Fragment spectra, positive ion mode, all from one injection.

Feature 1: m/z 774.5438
385.2746/999 184.0738/860 386.2774/259 390.2773/180[C20H41NO4P+] 633.5253/105[C43H69O3+] 305.2822/51 391.2808/47 387.2848/41 634.5310/40 185.0775/39 119.0861/37 354.2791/33
Call: The ion is C45H77NO7P+. Likely class: Glycerophospholipids. Eluted at 8.4 min.

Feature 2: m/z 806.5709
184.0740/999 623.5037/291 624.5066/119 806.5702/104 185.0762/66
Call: phosphatidylcholine; PC 38:6; C46H80NO8P; [M+H]+. Eluted at 8.7 min.

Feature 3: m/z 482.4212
482.4199/999[C29H56NO4+ precursor] 480.5147/607 85.0299/404 480.5494/367 144.1031/124[C7H14NO2+] 423.3500/70[C26H47O4+ (loss of C3H9N)] 228.2328/53[C14H30NO+] 321.3188/53 256.2676/52 480.3950/43
Call: [M+H]+ of CAR 22:1, C29H55NO4 (rule-based lipid annotation). Double-bond position and branching are not determined. Eluted at 8.8 min.

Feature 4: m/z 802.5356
619.4703/999 802.5361/959[C44H78NNaO8P+ precursor] 743.4624/693[C41H69NaO8P+ (loss of C3H9N)] 146.9823/627[C2H5NaO4P+] 184.0737/428 620.4734/426 744.4658/331 597.4882/190 621.4762/90 598.4904/89 86.0978/80 313.2741/79[C19H37O3+] 745.4705/70 487.2212/54
Call: C44H78NNaO8P+; most likely C44H78NO8P as [M+Na]+. No structure assigned. Eluted at 8.9 min.

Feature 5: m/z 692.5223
184.0742/999 549.4913/376[C35H65O4+] 550.4894/113 692.5269/79 185.0782/57
Call: [M+H]+ of PC 29:0, C37H74NO8P (rule-based lipid annotation). Eluted at 9.1 min.

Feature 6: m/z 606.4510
184.0738/999 606.4483/358[C32H65NO7P+ precursor] 104.1078/185[C5H14NO+] 258.1087/58 588.4406/57[C32H63NO6P+ (loss of H2O)] 185.0754/57 423.3829/44[C27H51O3+] 125.0022/35
Call: Lipid: LPC 24:1 (C32H64NO7P, [M+H]+). Eluted at 9.1 min.

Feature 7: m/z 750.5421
184.0736/999 609.5244/510 385.2743/282 610.5267/216 386.2779/72 361.2761/67[C23H37O3+] 354.2783/57[C17H41NO4P+] 185.0772/53 611.5297/49 364.2641/43
Call: The ion is C43H77NO7P+. Likely class: Glycerophospholipids. Eluted at 9.1 min.

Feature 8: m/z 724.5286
361.2748/999[C23H37O3+] 184.0735/674 362.2783/308 364.2593/270 583.5125/191[C39H67O3+] 666.4819/182 279.2686/161[C19H35O+] 266.2841/144[C18H36N+] 542.4941/114[C36H64NO2+] 121.1020/97[C9H13+] 203.1787/90 333.2433/84[C21H33O3+] 133.1024/84[C10H13+] 363.2812/81
Call: The ion is C41H75NO7P+. Likely class: Glycerophospholipids. Eluted at 9.4 min.

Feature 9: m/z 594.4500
184.0737/999 594.4491/590[C31H65NO7P+ precursor] 104.1082/345[C5H14NO+] 185.0769/118 125.0011/97[C2H6O4P+] 258.1077/82 411.3814/78 576.4321/64 478.3283/59 577.4410/59
Call: Level 3: LPC 23:0 | C31H64NO7P | [M+H]+. Eluted at 9.5 min.

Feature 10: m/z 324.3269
324.3269/999[C21H42NO+ precursor] 306.3170/178[C21H40N+ (loss of H2O)] 322.2797/30 72.0461/23 95.0876/23
Call: C21H42NO+; most likely C21H41NO as [M+H]+. No structure assigned. Eluted at 9.6 min.
Chance of each structure for C21H41NO [M+H]+: 1-(octadeca-9,12-dienylamino)propan-2-ol, CCCCCC=CCC=CCCCCCCCCNCC(C)O: 11%; something else: 89%

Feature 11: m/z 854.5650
184.0739/999 854.5660/888 671.5019/709 795.4919/478 146.9823/456[C2H5NaO4P+] 672.5026/371 796.4987/311 649.5141/167 673.5067/117 650.5224/92 797.5026/62 599.5043/60 185.0774/54 467.2468/44
Call: The ion is C48H82NNaO8P+. Likely class: Glycerophospholipids. Eluted at 9.6 min.

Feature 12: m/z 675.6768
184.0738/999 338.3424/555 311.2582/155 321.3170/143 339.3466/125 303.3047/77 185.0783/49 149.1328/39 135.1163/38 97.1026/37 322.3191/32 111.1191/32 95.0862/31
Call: Not annotated. Eluted at 9.8 min.

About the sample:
Source given for the study: food metagenome
MS platform: maXis
Method: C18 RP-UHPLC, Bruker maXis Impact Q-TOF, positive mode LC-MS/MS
Extract: ethanol
Material: food and beverage
Data set: Global Foodomics dataset 3500
